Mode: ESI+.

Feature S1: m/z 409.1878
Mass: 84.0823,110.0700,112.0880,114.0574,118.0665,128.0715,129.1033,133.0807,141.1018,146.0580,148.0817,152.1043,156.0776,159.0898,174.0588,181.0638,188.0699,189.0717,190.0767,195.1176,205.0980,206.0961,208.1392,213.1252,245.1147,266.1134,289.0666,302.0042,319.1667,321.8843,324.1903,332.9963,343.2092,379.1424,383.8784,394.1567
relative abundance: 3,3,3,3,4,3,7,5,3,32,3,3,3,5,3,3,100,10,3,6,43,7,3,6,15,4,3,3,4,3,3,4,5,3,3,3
label: -,-,-,-,-,-,-,-,-,-,-,-,-,-,-,-,C11H10NO2+,-,-,C15H15+,C11H13N2O2+,C15H12N+,-,-,C13H15N3O2+•,-,-,-,-,-,-,-,-,-,-,-
Result: Ion formula C22H25N4O4+; adduct and structure open. It comes off at 123 s.
Chance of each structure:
- 30% Tryptophan, NC(Cc1c[nH]c2ccccc12)C(=O)O as [2M+H]+
- 4% NCC(=O)NC(Cc1ccccc1)C(=O)NC(Cc1c[nH]c2ccccc12)C(=O)O as [M+H]+
- 4% 3-amino-3-(1H-indol-3-yl)propanoic acid, NC(CC(=O)O)c1c[nH]c2ccccc12 as [2M+H]+
- 62% other

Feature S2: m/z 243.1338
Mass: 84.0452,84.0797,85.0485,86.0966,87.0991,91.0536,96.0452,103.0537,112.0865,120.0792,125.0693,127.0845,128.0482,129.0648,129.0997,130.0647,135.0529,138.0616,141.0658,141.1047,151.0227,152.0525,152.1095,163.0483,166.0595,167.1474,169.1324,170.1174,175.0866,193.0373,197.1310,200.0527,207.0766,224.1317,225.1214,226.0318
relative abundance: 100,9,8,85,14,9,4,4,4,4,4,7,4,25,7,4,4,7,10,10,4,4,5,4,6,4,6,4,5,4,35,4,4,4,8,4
label: C4H6NO+,-,-,C5H12N+,-,C7H7+,-,-,-,-,-,-,-,-,-,-,-,-,C6H9N2O2+,-,-,-,-,-,-,-,-,-,C10H11N2O+ loss of CH8O3,-,-,-,-,-,-,-
Result: C11H19N2O4+; most likely C11H18N2O4 as [M+H]+. No structure assigned. Likely class: Carboxylic acids and derivatives. It comes off at 145 s.
Chance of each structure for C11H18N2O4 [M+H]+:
- 15% Pyroglutamylleucine, CC(C)CC(NC(=O)C1CCC(=O)N1)C(=O)O
- 6% PyroglutamylIsoleucine, CCC(C)C(NC(=O)C1CCC(=O)N1)C(=O)O
- 79% other

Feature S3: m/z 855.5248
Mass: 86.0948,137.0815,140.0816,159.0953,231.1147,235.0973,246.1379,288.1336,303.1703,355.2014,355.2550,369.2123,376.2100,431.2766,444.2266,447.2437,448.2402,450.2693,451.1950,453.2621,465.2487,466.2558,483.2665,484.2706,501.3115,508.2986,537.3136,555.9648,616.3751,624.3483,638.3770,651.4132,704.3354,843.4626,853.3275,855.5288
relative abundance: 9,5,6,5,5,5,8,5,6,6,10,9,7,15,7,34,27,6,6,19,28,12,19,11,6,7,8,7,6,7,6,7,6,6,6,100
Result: No annotation. It comes off at 296 s.

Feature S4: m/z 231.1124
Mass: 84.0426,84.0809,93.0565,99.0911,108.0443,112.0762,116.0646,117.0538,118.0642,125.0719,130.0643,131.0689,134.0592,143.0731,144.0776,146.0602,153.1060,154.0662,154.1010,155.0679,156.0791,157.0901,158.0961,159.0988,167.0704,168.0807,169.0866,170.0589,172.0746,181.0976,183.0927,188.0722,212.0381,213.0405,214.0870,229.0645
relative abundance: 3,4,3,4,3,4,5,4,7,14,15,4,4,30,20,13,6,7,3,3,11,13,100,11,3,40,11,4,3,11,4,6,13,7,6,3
label: -,-,-,-,-,-,-,-,C8H8N+,-,C9H8N+,-,-,C10H9N+•,-,C9H8NO+ loss of C4H7NO,-,-,-,-,-,-,C11H12N+ loss of C2H3NO2,-,-,C12H10N+ loss of CH5NO2,-,-,-,-,-,-,-,-,C13H12NO2+ loss of NH3,-
Result: Tentative: Tetrahydroharman-3-carboxylic acid (C13H14N2O2, [M+H]+), C1(C)NC(C(=O)O)Cc2c1[nH]c1ccccc21, or a close isomer. Class: Alkaloids and derivatives / Harmala alkaloids. It comes off at 146 s.

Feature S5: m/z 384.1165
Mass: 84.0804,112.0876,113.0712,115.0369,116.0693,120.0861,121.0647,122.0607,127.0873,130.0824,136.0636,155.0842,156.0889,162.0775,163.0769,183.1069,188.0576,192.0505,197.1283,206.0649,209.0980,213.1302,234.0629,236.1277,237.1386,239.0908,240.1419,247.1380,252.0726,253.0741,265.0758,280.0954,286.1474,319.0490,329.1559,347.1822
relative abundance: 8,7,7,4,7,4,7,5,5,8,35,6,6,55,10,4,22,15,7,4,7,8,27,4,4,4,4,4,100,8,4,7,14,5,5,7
label: -,-,-,-,-,-,-,-,-,-,C7H8N2O+•,-,-,C7H8N5+,-,-,C8H6N5O+,-,-,C7H12NO6+,-,-,C9H8N5O3+,-,-,-,-,-,C9H10N5O4+,-,-,-,-,-,-,-
Result: Formula C14H17N5O8, ion [M+H]+. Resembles S-N6-succinyladenosine (O=C(O)CC(Nc1ncnc2c1ncn2C1OC(CO)C(O)C1O)C(=O)O) but not peak for peak; possibly an isomer. Compound class: Nucleosides, nucleotides, and analogues > Purine nucleosides. It comes off at 109 s.

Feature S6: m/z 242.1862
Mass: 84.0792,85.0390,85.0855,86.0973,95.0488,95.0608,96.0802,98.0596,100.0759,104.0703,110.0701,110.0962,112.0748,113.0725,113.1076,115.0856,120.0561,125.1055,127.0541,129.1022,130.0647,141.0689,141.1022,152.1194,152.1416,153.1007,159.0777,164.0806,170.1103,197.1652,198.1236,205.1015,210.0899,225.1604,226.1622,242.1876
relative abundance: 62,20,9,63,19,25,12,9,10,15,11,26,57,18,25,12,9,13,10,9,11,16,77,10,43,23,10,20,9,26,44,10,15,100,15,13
label: -,C3H5N2O+,-,C5H12N+,C6H7O+,C5H7N2+,C6H10N+,C5H8NO+,C5H10NO+,C4H10NO2+,-,C7H12N+,C6H10NO+,-,C6H13N2+,C5H11N2O+,C6H6N3+,-,C10H7+,C6H13N2O+,C9H8N+,-,C7H13N2O+,-,-,-,-,-,-,C11H21N2O+ loss of CH3NO,C9H16N3O2+ loss of C3H8,-,-,C12H21N2O2+ loss of NH3,-,precursor
Result: Best ion formula, uncertain: C12H24N3O2+. It comes off at 79 s.
Chance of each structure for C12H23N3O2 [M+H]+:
- 8% 3-(4-aminobutyl)-6-(2-methylpropyl)piperazine-2,5-dione, CC(C)CC1NC(=O)C(CCCCN)NC1=O
- 4% CC(C)CNC(=O)CN1CCC(C(N)=O)CC1
- 3% 1-[2-(butylamino)-2-oxoethyl]piperidine-4-carboxamide, CCCCNC(=O)CN1CCC(C(N)=O)CC1
- 85% other

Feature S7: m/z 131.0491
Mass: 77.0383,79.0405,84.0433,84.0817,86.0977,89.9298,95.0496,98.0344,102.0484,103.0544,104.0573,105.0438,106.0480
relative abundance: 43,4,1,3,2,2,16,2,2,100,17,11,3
label: C6H5+ loss of C3H2O,-,-,-,-,-,-,-,-,C8H7+ loss of CO,-,-,-
Result: Ion formula C9H7O+; adduct and structure open. It comes off at 67 s.

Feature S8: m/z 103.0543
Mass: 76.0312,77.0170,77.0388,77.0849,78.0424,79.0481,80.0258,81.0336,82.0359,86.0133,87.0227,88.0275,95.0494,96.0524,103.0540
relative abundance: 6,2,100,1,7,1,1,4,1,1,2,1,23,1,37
label: -,-,C6H5+ loss of C2H2,-,-,-,-,-,-,-,-,-,-,-,precursor
Result: Ion formula C8H7+; adduct and structure open. It comes off at 68 s.

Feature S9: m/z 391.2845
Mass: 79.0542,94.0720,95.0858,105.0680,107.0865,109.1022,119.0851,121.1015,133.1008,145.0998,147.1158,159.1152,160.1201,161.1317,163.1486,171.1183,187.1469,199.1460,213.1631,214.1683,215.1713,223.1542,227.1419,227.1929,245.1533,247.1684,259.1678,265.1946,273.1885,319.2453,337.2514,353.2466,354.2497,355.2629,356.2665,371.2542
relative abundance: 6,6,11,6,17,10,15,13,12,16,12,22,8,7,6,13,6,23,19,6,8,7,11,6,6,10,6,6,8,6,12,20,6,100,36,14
label: C6H7+,-,C7H11+,-,C8H11+,-,C9H11+,C9H13+,C10H13+,-,-,-,-,C12H17+,C12H19+,-,-,-,C16H21+,-,-,-,-,-,C16H21O2+,C16H23O2+,C17H23O2+,-,-,-,C24H33O+ loss of 3 H2O,-,-,C24H35O2+ loss of 2 H2O,-,-
Result: cholic acid, CC(CCC(=O)O)C1CCC2C3C(O)CC4CC(O)CCC4(C)C3CC(O)C12C or a close isomer (C24H40O5, [M+H-H2O]+). Likely class: Steroids and steroid derivatives. It comes off at 291 s.
Chance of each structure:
- 16% 3alpha,12alpha-Dihydroxy-5beta-chol-8-en-24-oic Acid, CC(CCC(=O)O)C1CCC2C3=C(CC(O)C21C)C1(C)CCC(O)CC1CC3 as [M+H]+
- 10% cholic acid, CC(CCC(=O)O)C1CCC2C3C(O)CC4CC(O)CCC4(C)C3CC(O)C12C as [M+H-H2O]+
- 3% avicholic acid, CC(CCC(=O)O)C1C(O)CC2C3C(O)CC4CC(O)CCC4(C)C3CCC21C as [M+H-H2O]+
- 71% other

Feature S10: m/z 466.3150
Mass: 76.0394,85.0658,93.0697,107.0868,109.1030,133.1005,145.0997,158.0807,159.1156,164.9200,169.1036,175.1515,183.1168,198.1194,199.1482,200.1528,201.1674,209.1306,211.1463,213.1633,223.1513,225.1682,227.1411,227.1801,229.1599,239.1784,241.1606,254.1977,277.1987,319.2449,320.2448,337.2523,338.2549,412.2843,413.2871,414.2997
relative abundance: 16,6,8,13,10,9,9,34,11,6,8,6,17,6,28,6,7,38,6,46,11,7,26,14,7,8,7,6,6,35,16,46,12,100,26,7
label: C2H6NO2+,-,C7H9+,-,-,C10H13+,-,C7H12NO3+,-,-,-,-,C14H15+,-,C15H19+,-,-,-,-,C16H21+,-,-,-,C17H23+,-,-,-,-,-,-,-,C24H33O+,-,C26H38NO3+ loss of 3 H2O,-,-
Result: Level 3: C26H43NO6 | [M+H]+ | glycocholic acid or isomer | CC(CCC(=O)NCC(=O)O)C1CCC2C3C(O)CC4CC(O)CCC4(C)C3CC(O)C12C. (Steroids and steroid derivatives). It comes off at 254 s.

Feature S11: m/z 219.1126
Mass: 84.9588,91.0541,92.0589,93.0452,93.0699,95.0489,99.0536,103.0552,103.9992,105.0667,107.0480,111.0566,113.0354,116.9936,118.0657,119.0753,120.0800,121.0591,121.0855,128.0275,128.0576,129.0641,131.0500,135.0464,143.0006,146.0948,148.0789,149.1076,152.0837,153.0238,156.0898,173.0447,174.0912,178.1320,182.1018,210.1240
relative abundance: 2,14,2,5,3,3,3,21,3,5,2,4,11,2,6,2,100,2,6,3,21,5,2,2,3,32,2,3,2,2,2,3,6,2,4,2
label: -,C7H7+,-,C5H5N2+,-,-,-,-,-,C3H9N2O2+,-,-,C4H5N2O2+,-,C8H8N+,-,C8H10N+ loss of C4H5NO2,-,-,-,-,-,-,-,-,-,-,-,-,-,-,-,C11H12NO+ loss of CH3NO,-,-,-
Result: C12H15N2O2+; most likely C12H14N2O2 as [M+H]+. No structure assigned. Likely class: Carboxylic acids and derivatives. It comes off at 152 s.
Chance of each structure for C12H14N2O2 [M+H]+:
- 45% Cyclo(L-Phe-Ala), CC1NC(=O)C(Cc2ccccc2)NC1=O
- 55% other

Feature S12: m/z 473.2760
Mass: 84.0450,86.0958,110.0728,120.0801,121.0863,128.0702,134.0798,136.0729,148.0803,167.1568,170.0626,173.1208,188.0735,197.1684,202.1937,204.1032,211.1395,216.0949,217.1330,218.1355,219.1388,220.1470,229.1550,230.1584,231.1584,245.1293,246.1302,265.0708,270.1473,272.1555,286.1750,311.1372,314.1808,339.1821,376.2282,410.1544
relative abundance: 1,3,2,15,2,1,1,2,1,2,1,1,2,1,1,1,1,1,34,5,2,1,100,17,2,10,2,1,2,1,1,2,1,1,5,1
label: -,-,-,C8H10N+,-,-,-,-,-,-,-,-,-,-,-,-,-,-,C13H17N2O+,-,-,-,C11H21N2O3+,-,-,C14H17N2O2+,-,-,-,-,-,-,-,-,-,-
Result: C25H37N4O5+; most likely C25H36N4O5 as [M+H]+. No structure assigned. Likely class: Polypeptides. It comes off at 167 s.
Chance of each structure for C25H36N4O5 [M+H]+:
- 19% CCC(C)C(NC(=O)C1CCCN1C(=O)C(Cc1ccccc1)NC(=O)C1CCCN1)C(=O)O (in silico)
- 3% CC(C)CC(NC(=O)C1CCCN1C(=O)C(Cc1ccccc1)NC(=O)C1CCCN1)C(=O)O (in silico)
- 78% other

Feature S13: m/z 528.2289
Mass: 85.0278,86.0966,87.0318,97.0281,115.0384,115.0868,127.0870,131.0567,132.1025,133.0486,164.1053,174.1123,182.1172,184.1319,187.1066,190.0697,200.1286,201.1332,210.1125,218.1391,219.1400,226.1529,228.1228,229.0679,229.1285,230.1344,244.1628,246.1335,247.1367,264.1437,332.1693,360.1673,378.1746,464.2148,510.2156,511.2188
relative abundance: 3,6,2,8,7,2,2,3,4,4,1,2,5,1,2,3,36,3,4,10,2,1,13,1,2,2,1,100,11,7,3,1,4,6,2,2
label: -,C5H12N+,-,C5H5O2+,C5H7O3+,-,-,-,-,C5H9O4+,-,-,C10H16NO2+,-,-,-,C10H18NO3+,-,C11H16NO3+,C10H20NO4+,-,-,C11H18NO4+,-,-,-,-,C11H20NO5+,-,C11H22NO6+,-,-,-,C20H34NO11+ loss of CH2O2 + H2O,-,-
Result: Ion formula C21H38NO14+; adduct and structure open. It comes off at 57 s.

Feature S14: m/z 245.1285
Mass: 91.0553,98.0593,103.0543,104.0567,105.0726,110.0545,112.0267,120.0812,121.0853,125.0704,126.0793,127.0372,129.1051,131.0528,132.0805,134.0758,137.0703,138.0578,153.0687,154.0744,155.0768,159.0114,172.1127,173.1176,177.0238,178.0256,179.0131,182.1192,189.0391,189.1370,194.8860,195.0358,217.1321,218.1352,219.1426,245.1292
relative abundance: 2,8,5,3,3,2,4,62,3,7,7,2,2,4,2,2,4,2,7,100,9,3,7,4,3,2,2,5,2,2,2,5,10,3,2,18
label: -,C5H8NO+,C8H7+,-,-,-,-,C8H10N+,-,C6H9N2O+,-,-,-,-,-,-,C7H9N2O+,-,-,C7H10N2O2+•,-,-,C12H14N+ loss of C2H3NO2,-,-,-,-,-,-,-,-,-,-,-,-,precursor
Result: Ion formula C14H17N2O2+; adduct and structure open. Likely class: Carboxylic acids and derivatives. It comes off at 163 s.

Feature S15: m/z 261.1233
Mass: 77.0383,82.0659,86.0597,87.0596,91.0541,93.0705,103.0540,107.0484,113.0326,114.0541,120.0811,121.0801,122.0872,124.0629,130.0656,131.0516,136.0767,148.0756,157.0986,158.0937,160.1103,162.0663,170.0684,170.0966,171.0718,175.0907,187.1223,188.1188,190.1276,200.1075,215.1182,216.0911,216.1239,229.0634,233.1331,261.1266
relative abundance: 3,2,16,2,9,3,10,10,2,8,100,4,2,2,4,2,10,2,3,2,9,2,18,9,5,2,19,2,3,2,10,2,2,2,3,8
label: -,-,C4H8NO+,-,C7H7+,-,C8H7+,C7H7O+,-,C5H8NO2+,C8H10N+,-,-,-,-,-,C8H10NO+,-,-,-,-,-,C7H10N2O3+•,C12H12N+ loss of C2H5NO3,-,-,C12H15N2+ loss of C2H2O3,-,-,-,C13H15N2O+ loss of CH2O2,-,-,-,-,-
Result: C14H17N2O3+; most likely C14H16N2O3 as [M+H]+. No structure assigned. Likely class: Carboxylic acids and derivatives. It comes off at 150 s.
Chance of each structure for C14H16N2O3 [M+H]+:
- 49% cyclo(Phe-4-Hyp), O=C1C(Cc2ccccc2)N=C(O)C2CC(O)CN12
- 16% cyclo(-L-Phe-D-6-Hyp), O=C1C(Cc2ccccc2)N=C(O)C2(O)CCCN12
- 4% 3S-hydroxylcyclo(S-Pro-S-Phe), O=C1NC(Cc2ccccc2)C(=O)N2C(O)CCC12
- 3% O=C1NC(Cc2ccccc2)C(=O)N2CCC(O)C12
- 28% other

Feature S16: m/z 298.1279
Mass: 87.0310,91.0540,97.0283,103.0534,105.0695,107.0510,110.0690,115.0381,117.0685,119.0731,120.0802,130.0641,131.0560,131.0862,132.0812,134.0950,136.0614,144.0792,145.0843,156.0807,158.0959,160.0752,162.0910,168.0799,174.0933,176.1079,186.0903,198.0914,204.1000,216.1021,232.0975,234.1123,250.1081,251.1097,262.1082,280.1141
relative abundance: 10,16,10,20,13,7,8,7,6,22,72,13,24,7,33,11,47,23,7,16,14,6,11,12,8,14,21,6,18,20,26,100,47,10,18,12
label: -,C7H7+,C5H5O2+,C8H7+,C8H9+,-,-,C5H7O3+,-,C8H9N+•,C8H10N+,-,-,C10H11+,C9H10N+,-,C4H10NO4+,-,-,C11H10N+,C11H12N+,C10H10NO+,C10H12NO+,C12H10N+,-,C11H14NO+,C12H12NO+,C13H12NO+,-,C13H14NO2+ loss of CH6O4,C13H14NO3+ loss of CH6O3,C13H16NO3+ loss of CH2O2 + H2O,C13H16NO4+ loss of CH4O2,-,C14H16NO4+ loss of 2 H2O,-
Result: C14H20NO6+; most likely C14H19NO6 as [M+H]+. No structure assigned. Likely class: Carboxylic acids and derivatives. It comes off at 79 s.
Chance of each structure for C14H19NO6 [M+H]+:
- 22% O=C(O)C(Cc1ccccc1)NCC(=O)C(O)C(O)CO
- 10% O=C(O)C(Cc1ccccc1)NCC1(O)OCC(O)C1O
- 3% O=CC(NC(Cc1ccccc1)C(=O)O)C(O)C(O)CO (in silico)
- 65% other

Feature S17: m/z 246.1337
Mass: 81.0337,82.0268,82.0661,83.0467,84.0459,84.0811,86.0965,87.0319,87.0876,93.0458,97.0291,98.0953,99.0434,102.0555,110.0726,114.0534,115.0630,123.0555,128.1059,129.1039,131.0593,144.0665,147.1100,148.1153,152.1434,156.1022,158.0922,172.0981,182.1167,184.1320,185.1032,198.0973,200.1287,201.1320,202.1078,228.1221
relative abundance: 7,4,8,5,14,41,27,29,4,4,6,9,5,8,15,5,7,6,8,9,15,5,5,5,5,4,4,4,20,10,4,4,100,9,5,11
label: C5H5O+,-,C5H8N+,-,-,C5H10N+,C5H12N+,-,-,-,C5H5O2+,-,C5H7O2+,C4H8NO2+,-,-,-,-,-,-,-,-,-,-,-,-,-,-,C10H16NO2+ loss of CH2O2 + H2O,-,-,-,C10H18NO3+ loss of CH2O2,-,C9H16NO4+ loss of C2H4O,C11H18NO4+ loss of H2O
Result: Ion formula C11H20NO5+; adduct and structure open. Likely class: Carboxylic acids and derivatives. It comes off at 55 s.

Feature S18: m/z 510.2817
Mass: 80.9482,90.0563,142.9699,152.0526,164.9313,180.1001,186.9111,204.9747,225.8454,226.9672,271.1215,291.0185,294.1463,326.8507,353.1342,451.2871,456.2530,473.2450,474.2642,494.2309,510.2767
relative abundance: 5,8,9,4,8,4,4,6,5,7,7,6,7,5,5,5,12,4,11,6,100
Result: No annotation. It comes off at 256 s.

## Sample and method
Sample origin: Cutibacterium acnes
MS platform: maXis
Study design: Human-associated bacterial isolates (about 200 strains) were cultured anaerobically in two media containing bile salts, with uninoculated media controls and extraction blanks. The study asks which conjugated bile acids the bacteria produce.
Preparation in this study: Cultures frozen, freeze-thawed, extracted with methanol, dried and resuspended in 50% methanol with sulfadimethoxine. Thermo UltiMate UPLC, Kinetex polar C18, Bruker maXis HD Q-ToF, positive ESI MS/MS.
Strain: Propionibacterium acnes HL027PA1
Time: 72 h anaerobic incubation
Medium: fecal culture medium with bile salts
Material: bacterial culture
Extract: methanol
Method: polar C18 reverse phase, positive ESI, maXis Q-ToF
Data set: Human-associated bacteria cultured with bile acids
